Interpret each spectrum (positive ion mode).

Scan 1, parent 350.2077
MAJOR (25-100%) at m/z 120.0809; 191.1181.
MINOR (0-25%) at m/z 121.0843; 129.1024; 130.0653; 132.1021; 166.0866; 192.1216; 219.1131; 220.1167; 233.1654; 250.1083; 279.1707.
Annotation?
Composition C18H28N3O4+; not identified further. Possibly formed in the source. (p = 1.00). RT = 186 s.
Fragment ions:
132.1021 = C6H14NO2+
191.1181 = C11H15N2O+
219.1131 = C12H15N2O2+
279.1707 = C15H23N2O3+ loss of C3H5NO

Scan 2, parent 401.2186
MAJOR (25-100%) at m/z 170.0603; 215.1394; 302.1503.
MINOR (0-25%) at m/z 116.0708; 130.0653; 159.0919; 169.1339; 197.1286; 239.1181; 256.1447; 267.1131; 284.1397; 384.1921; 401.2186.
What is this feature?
Composition C21H29N4O4+; not identified further. Likely class: Carboxylic acids and derivatives. (p = 1.00). RT = 174 s.
Fragment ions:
116.0708 = C5H10NO2+
130.0653 = C9H8N+
159.0919 = C10H11N2+
169.1339 = C9H17N2O+
170.0603 = C11H8NO+
197.1286 = C10H17N2O2+
215.1394 = C10H19N2O3+
239.1181 = C15H15N2O+
256.1447 = C15H18N3O+
267.1131 = C16H15N2O2+
284.1397 = C16H18N3O2+
302.1503 = C16H20N3O3+ loss of C5H9NO
384.1921 = C21H26N3O4+ loss of NH3
401.2186 = C21H29N4O4+ precursor

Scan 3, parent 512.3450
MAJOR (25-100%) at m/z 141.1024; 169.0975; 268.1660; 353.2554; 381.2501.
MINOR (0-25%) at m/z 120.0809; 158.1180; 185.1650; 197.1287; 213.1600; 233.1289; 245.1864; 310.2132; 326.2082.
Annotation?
Ion C25H46N5O6+, likely [M+H]+ of C25H45N5O6; structure open. Likely class: Polypeptides. (p = 0.97). RT = 185 s.
Fragment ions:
141.1024 = C7H13N2O+
158.1180 = C8H16NO2+
169.0975 = C8H13N2O2+
185.1650 = C10H21N2O+
197.1287 = C10H17N2O2+
213.1600 = C11H21N2O2+
233.1289 = C13H17N2O2+
245.1864 = C12H25N2O3+
268.1660 = C13H22N3O3+
310.2132 = C16H28N3O3+
326.2082 = C16H28N3O4+
353.2554 = C18H33N4O3+
381.2501 = C19H33N4O4+

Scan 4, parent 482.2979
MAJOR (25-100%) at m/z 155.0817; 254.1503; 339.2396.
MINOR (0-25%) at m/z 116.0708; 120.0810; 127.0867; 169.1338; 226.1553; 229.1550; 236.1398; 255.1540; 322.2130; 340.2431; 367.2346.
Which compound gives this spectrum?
Ion C23H40N5O6+, likely [M+H]+ of C23H39N5O6; structure open. Likely class: Polypeptides. (p = 0.94). RT = 155 s.
Fragment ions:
116.0708 = C5H10NO2+
127.0867 = C6H11N2O+
155.0817 = C7H11N2O2+
169.1338 = C9H17N2O+
226.1553 = C11H20N3O2+
229.1550 = C11H21N2O3+
236.1398 = C12H18N3O2+
254.1503 = C12H20N3O3+
322.2130 = C17H28N3O3+
339.2396 = C17H31N4O3+
367.2346 = C18H31N4O4+

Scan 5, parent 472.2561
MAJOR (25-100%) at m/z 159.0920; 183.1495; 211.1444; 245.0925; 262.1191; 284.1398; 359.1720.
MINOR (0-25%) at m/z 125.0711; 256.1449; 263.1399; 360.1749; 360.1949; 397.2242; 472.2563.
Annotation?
Ion C24H34N5O5+, likely [M+H]+ of C24H33N5O5; structure open. Likely class: Polypeptides. (p = 0.99). RT = 185 s.
Ranked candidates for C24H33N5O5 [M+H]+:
CC(C)CC(N)C(=O)N1CCCC1C(=O)NC(Cc1c[nH]c2ccccc12)C(=O)NCC(=O)O (in silico), p=0.05
CCC(C)C(N)C(=O)N1CCCC1C(=O)NC(Cc1c[nH]c2ccccc12)C(=O)NCC(=O)O (in silico), p=0.05
none of these, p=0.90
Fragment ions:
125.0711 = C6H9N2O+
159.0920 = C10H11N2+
183.1495 = C10H19N2O+
211.1444 = C11H19N2O2+
245.0925 = C13H13N2O3+
256.1449 = C15H18N3O+
262.1191 = C13H16N3O3+
263.1399 = C14H19N2O3+
284.1398 = C16H18N3O2+
359.1720 = C18H23N4O4+
397.2242 = C22H29N4O3+ loss of C2H5NO2
472.2563 = C24H34N5O5+ precursor

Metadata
Organism or sample type: Pseudomonas sp. OV286
Acquired on: Q Exactive
Study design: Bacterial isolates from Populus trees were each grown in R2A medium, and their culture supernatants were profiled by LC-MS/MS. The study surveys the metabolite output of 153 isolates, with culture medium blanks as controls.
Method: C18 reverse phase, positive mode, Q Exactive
Strain: Pseudomonas sp. OV286
Medium: R2A
Material: culture supernatant
Extract: methanol-water (1:1)
Study: Populus trees 153 microbial isolates
